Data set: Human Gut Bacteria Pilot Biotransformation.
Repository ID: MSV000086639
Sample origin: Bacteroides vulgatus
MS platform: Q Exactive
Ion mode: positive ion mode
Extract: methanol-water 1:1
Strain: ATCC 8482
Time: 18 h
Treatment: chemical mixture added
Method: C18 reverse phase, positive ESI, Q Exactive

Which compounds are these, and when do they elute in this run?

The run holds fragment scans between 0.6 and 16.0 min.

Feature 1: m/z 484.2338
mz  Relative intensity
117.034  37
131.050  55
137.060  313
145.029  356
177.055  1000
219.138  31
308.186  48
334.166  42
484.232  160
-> Ion formula C27H34NO7+; adduct and structure open. (p = 0.91). Elutes at 9.7 min.
Peak assignments: 484.232 = C27H34NO7+ precursor | 334.166 = C18H24NO5+ | 308.186 = C17H26NO4+ | 177.055 = C10H9O3+ | 145.029 = C9H5O2+ | 137.060 = C8H9O2+ | 131.050 = C9H7O+

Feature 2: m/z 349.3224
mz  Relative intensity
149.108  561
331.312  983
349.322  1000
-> C22H41N2O+; most likely C22H40N2O as [M+H]+. No structure assigned. (p = 0.87). Elutes at 10.4 min.
Peak assignments: 349.322 = C22H41N2O+ precursor | 331.312 = C22H39N2+ (H2O lost) | 149.108 = C9H13N2+

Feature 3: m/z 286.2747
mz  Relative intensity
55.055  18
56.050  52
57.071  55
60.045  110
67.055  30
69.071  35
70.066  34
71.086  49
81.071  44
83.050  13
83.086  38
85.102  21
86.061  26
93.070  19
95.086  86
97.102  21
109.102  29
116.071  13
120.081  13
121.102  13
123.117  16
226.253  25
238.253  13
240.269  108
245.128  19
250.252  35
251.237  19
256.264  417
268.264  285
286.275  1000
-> Ion formula C17H36NO2+; adduct and structure open. Class: Organooxygen compounds. (p = 1.00). Elutes at 9.7 min.
Peak assignments: 286.275 = C17H36NO2+ precursor | 268.264 = C17H34NO+ (H2O lost) | 256.264 = C16H34NO+ (CH2O lost) | 251.237 = C17H31O+ (H2O + NH3 lost) | 240.269 = C16H34N+ (CH2O2 lost) | 226.253 = C15H32N+ (C2H4O2 lost) | 109.102 = C8H13+ | 97.102 = C7H13+ | 95.086 = C7H11+ | 93.070 = C7H9+ | 86.061 = C4H8NO+ | 85.102 = C6H13+ | 83.086 = C6H11+ | 81.071 = C6H9+ | 71.086 = C5H11+ | 70.066 = C4H8N+ | 69.071 = C5H9+ | 67.055 = C5H7+ | 60.045 = C2H6NO+ | 57.071 = C4H9+ | 56.050 = C3H6N+ | 55.055 = C4H7+

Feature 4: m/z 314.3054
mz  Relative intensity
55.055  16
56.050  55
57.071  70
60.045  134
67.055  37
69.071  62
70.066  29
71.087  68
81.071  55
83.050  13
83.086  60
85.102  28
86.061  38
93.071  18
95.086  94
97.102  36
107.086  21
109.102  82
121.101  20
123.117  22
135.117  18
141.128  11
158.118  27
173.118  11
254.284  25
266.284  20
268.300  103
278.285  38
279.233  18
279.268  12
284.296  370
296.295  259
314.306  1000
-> Ion formula C19H40NO2+; adduct and structure open. (p = 1.00). Elutes at 10.3 min.
Structure candidates for C19H39NO2 [M+H]+, most likely first: 2-amino-1-hydroxynonadecan-3-one, CCCCCCCCCCCCCCCCC(=O)C(N)CO, p=10% | not listed, p=90%
Peak assignments: 314.306 = C19H40NO2+ precursor | 296.295 = C19H38NO+ (H2O lost) | 284.296 = C18H38NO+ (CH2O lost) | 278.285 = C19H36N+ (2 H2O lost) | 268.300 = C18H38N+ (CH2O2 lost) | 266.284 = C18H36N+ (CH4O2 lost) | 254.284 = C17H36N+ (C2H4O2 lost) | 158.118 = C8H16NO2+ | 135.117 = C10H15+ | 123.117 = C9H15+ | 121.101 = C9H13+ | 109.102 = C8H13+ | 107.086 = C8H11+ | 97.102 = C7H13+ | 95.086 = C7H11+ | 93.071 = C7H9+ | 86.061 = C4H8NO+ | 85.102 = C6H13+ | 83.086 = C6H11+ | 81.071 = C6H9+ | 71.087 = C5H11+ | 70.066 = C4H8N+ | 69.071 = C5H9+ | 67.055 = C5H7+ | 60.045 = C2H6NO+ | 57.071 = C4H9+ | 56.050 = C3H6N+ | 55.055 = C4H7+

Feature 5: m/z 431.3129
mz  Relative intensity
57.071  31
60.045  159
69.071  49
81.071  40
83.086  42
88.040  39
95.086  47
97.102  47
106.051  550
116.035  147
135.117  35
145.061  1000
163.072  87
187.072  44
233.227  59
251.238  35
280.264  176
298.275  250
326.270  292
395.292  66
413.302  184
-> C22H43N2O6+; most likely C22H42N2O6 as [M+H]+. No structure assigned. Class: Carboxylic acids and derivatives. (p = 0.99). Elutes at 11.1 min.
Structure candidates for C22H42N2O6 [M+H]+, most likely first: N-3-hydroxy-13-methyl-hexadecanoyl glycyl-serine, CC(C)CCCCCCCCCCCC(O)CC(=O)NCC(=O)NC(CO)C(=O)O, p=30% | CCCCCCCCCCCCCCC(O)CC(=O)NCC(=O)NC(CO)C(=O)O (in silico), p=3% | CCCC(C)CCCCCCCCCC(O)CC(=O)NCC(=O)NC(CO)C(=O)O, p=3% | not listed, p=64%
Peak assignments: 413.302 = C22H41N2O5+ (H2O lost) | 395.292 = C22H39N2O4+ (2 H2O lost) | 326.270 = C19H36NO3+ | 298.275 = C18H36NO2+ | 280.264 = C18H34NO+ | 233.227 = C17H29+ | 187.072 = C7H11N2O4+ | 163.072 = C5H11N2O4+ | 145.061 = C5H9N2O3+ | 116.035 = C4H6NO3+ | 106.051 = C3H8NO3+ | 97.102 = C7H13+ | 95.086 = C7H11+ | 83.086 = C6H11+ | 69.071 = C5H9+ | 60.045 = C2H6NO+

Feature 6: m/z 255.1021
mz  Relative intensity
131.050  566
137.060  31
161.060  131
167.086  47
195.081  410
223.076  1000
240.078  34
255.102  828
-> Ion formula C16H15O3+; adduct and structure open. (p = 1.00). Elutes at 10.3 min.
Peak assignments: 255.102 = C16H15O3+ precursor | 223.076 = C15H11O2+ (CH4O lost) | 195.081 = C14H11O+ (C2H4O2 lost) | 167.086 = C13H11+ (C3H4O3 lost) | 161.060 = C10H9O2+ (C6H6O lost) | 131.050 = C9H7O+

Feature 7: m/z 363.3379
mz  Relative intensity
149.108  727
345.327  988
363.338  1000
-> C23H43N2O+; most likely C23H42N2O as [M+H]+. No structure assigned. (p = 0.95). Elutes at 10.6 min.
Peak assignments: 363.338 = C23H43N2O+ precursor | 345.327 = C23H41N2+ (H2O lost) | 149.108 = C9H13N2+

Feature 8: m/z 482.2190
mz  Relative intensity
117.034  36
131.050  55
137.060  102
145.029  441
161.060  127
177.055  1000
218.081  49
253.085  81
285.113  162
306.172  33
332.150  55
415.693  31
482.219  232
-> Ion formula C27H32NO7+; adduct and structure open. (p = 0.98). Elutes at 9.8 min.
Peak assignments: 482.219 = C27H32NO7+ precursor | 332.150 = C18H22NO5+ | 285.113 = C17H17O4+ | 218.081 = C12H12NO3+ | 177.055 = C10H9O3+ | 161.060 = C10H9O2+ | 145.029 = C9H5O2+ | 137.060 = C8H9O2+ | 131.050 = C9H7O+

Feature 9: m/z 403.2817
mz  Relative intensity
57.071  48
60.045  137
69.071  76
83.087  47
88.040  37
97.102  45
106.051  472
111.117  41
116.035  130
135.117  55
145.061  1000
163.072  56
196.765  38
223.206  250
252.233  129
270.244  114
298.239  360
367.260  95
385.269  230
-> C20H39N2O6+; most likely C20H38N2O6 as [M+H]+. No structure assigned. Class: Carboxylic acids and derivatives. (p = 1.00). Elutes at 10.6 min.
Structure candidates for C20H38N2O6 [M+H]+, most likely first: CC(C)CCCCCCCCCC(O)CC(=O)NCC(=O)NC(CO)C(=O)O (in silico), p=12% | CCCCCCCCCCCCC(O)CC(=O)NCC(=O)NC(CO)C(=O)O (in silico), p=6% | not listed, p=82%
Peak assignments: 367.260 = C20H35N2O4+ (2 H2O lost) | 298.239 = C17H32NO3+ | 270.244 = C16H32NO2+ | 252.233 = C16H30NO+ | 223.206 = C15H27O+ | 163.072 = C5H11N2O4+ | 145.061 = C5H9N2O3+ | 135.117 = C10H15+ | 116.035 = C4H6NO3+ | 111.117 = C8H15+ | 106.051 = C3H8NO3+ | 97.102 = C7H13+ | 83.087 = C6H11+ | 69.071 = C5H9+ | 60.045 = C2H6NO+ | 57.071 = C4H9+

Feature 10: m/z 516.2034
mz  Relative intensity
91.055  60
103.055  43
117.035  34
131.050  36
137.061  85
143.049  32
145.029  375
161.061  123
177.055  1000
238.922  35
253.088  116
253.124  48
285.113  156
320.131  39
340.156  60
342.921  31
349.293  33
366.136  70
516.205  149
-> Ion formula C30H30NO7+; adduct and structure open. (p = 0.93). Elutes at 9.8 min.
Peak assignments: 516.205 = C30H30NO7+ precursor | 366.136 = C21H20NO5+ | 340.156 = C20H22NO4+ | 285.113 = C17H17O4+ | 177.055 = C10H9O3+ | 161.061 = C10H9O2+ | 145.029 = C9H5O2+ | 137.061 = C8H9O2+ | 103.055 = C8H7+ | 91.055 = C7H7+

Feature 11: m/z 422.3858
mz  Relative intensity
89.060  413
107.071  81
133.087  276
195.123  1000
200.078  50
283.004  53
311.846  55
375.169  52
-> C23H52NO5+; most likely C23H48O5 as [M+NH4]+. No structure assigned. (p = 0.92). Elutes at 11.7 min.
Structure candidates for C23H48O5 [M+NH4]+, most likely first: 2-[2-[2-(2-pentadecoxyethoxy)ethoxy]ethoxy]ethanol, CCCCCCCCCCCCCCCOCCOCCOCCOCCO, p=48% | not listed, p=52%
Peak assignments: 195.123 = C8H19O5+ | 107.071 = C4H11O3+

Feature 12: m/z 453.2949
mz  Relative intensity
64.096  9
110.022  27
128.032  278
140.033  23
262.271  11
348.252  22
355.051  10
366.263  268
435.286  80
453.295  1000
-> C22H42N2NaO6+; most likely C22H42N2O6 as [M+Na]+. No structure assigned. Class: Carboxylic acids and derivatives. (p = 1.00). Elutes at 11.1 min.
Structure candidates for C22H42N2O6 [M+Na]+, most likely first: N-3-hydroxy-13-methyl-hexadecanoyl glycyl-serine, CC(C)CCCCCCCCCCCC(O)CC(=O)NCC(=O)NC(CO)C(=O)O, p=44% | CCCCCCCCCCCCCCC(O)CC(=O)NCC(=O)NC(CO)C(=O)O (in silico), p=5% | not listed, p=51%
Peak assignments: 453.295 = C22H42N2NaO6+ precursor | 435.286 = C22H40N2NaO5+ (H2O lost) | 366.263 = C19H37NNaO4+ (C3H5NO2 lost) | 348.252 = C19H35NNaO3+ | 140.033 = C4H7NNaO3+ | 128.032 = C3H7NNaO3+ | 110.022 = C3H5NNaO2+

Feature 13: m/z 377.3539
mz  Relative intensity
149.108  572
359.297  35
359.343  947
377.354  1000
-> Ion formula C24H45N2O+; adduct and structure open. (p = 0.97). Elutes at 10.7 min.
Peak assignments: 377.354 = C24H45N2O+ precursor | 359.343 = C24H43N2+ (H2O lost) | 149.108 = C9H13N2+

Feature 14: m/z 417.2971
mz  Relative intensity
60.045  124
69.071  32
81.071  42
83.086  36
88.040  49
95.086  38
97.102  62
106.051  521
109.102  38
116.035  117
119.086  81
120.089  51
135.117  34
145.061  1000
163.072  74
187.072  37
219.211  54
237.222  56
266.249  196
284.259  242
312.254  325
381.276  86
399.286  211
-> C21H41N2O6+; most likely C21H40N2O6 as [M+H]+. No structure assigned. Class: Carboxylic acids and derivatives. (p = 0.98). Elutes at 10.9 min.
Structure candidates for C21H40N2O6 [M+H]+, most likely first: CCCCCCCCCCCCCC(O)CC(=O)NCC(=O)NC(CO)C(=O)O (in silico), p=15% | CC(C)CCCCCCCCCCC(O)CC(=O)NCC(=O)NC(CO)C(=O)O (in silico), p=6% | not listed, p=79%
Peak assignments: 399.286 = C21H39N2O5+ (H2O lost) | 381.276 = C21H37N2O4+ (2 H2O lost) | 312.254 = C18H34NO3+ | 284.259 = C17H34NO2+ | 266.249 = C17H32NO+ | 237.222 = C16H29O+ | 219.211 = C16H27+ | 163.072 = C5H11N2O4+ | 145.061 = C5H9N2O3+ | 119.086 = C9H11+ | 116.035 = C4H6NO3+ | 106.051 = C3H8NO3+ | 97.102 = C7H13+ | 88.040 = C3H6NO2+ | 81.071 = C6H9+ | 60.045 = C2H6NO+

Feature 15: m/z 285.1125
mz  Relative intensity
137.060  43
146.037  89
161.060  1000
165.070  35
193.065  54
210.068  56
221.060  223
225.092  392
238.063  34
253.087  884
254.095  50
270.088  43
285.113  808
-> Ion formula C17H17O4+; adduct and structure open. (p = 1.00). Elutes at 10.4 min.
Peak assignments: 285.113 = C17H17O4+ precursor | 253.087 = C16H13O3+ (CH4O lost) | 225.092 = C15H13O2+ (C2H4O2 lost) | 221.060 = C15H9O2+ (C2H8O2 lost) | 193.065 = C14H9O+ (C3H8O3 lost) | 161.060 = C10H9O2+ | 137.060 = C8H9O2+

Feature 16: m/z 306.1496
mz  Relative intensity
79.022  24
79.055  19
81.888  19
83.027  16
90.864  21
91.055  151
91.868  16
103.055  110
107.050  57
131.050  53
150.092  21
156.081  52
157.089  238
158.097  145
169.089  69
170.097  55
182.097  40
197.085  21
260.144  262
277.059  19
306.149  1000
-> C20H20NO2+; most likely C20H19NO2 as [M+H]+. No structure assigned. (p = 0.98). Elutes at 10.8 min.
Structure candidates for C20H19NO2 [M+H]+, most likely first: 2-(2-methyl-5-phenylpyrrol-1-yl)-3-phenylpropanoic acid, Cc1ccc(-c2ccccc2)n1C(Cc1ccccc1)C(=O)O, p=45% | not listed, p=55%
Peak assignments: 306.149 = C20H20NO2+ precursor | 260.144 = C19H18N+ (CH2O2 lost) | 182.097 = C13H12N+ | 170.097 = C12H12N+ | 169.089 = C12H11N+• | 158.097 = C11H12N+ | 157.089 = C11H11N+• | 156.081 = C11H10N+ | 150.092 = C9H12NO+ | 131.050 = C9H7O+ | 107.050 = C7H7O+ | 103.055 = C8H7+ | 91.055 = C7H7+ | 79.055 = C6H7+

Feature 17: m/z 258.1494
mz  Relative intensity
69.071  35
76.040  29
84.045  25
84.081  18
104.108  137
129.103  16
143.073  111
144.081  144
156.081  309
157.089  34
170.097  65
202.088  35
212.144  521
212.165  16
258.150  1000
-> C16H20NO2+; most likely C16H19NO2 as [M+H]+. No structure assigned. Class: Carboxylic acids and derivatives. (p = 0.97). Elutes at 10.7 min.
Structure candidates for C16H19NO2 [M+H]+, most likely first: 4-methyl-2-(naphthalen-2-ylamino)pentanoic acid, CC(C)CC(Nc1ccc2ccccc2c1)C(=O)O, p=15% | not listed, p=85%
Peak assignments: 258.150 = C16H20NO2+ precursor | 212.144 = C15H18N+ (CH2O2 lost) | 202.088 = C12H12NO2+ (C4H8 lost) | 170.097 = C12H12N+ (C4H8O2 lost) | 156.081 = C11H10N+ | 144.081 = C10H10N+ | 143.073 = C10H9N+• | 104.108 = C5H14NO+ | 84.045 = C4H6NO+ | 76.040 = C2H6NO2+ | 69.071 = C5H9+

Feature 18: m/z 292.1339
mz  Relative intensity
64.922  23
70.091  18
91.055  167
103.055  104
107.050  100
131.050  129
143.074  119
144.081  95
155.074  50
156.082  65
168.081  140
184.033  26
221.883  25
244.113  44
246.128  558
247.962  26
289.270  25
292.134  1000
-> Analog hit: 3-phenyl-2-pyrrolylpropanoic acid | O=C(O)C(Cc1ccccc1)n1cccc1 | [M+H]+ | delta +76.0313 | +C6H4. (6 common, 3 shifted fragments) That gives C19H17NO2 ([M+H]+). Treat the relationship as a lead only. Elutes at 10.6 min.
Peak assignments: 292.134 = C19H18NO2+ precursor | 246.128 = C18H16N+ (CH2O2 lost) | 244.113 = C18H14N+ (CH4O2 lost) | 168.081 = C12H10N+ | 156.082 = C11H10N+ | 144.081 = C10H10N+ | 131.050 = C9H7O+ | 107.050 = C7H7O+ | 103.055 = C8H7+ | 91.055 = C7H7+
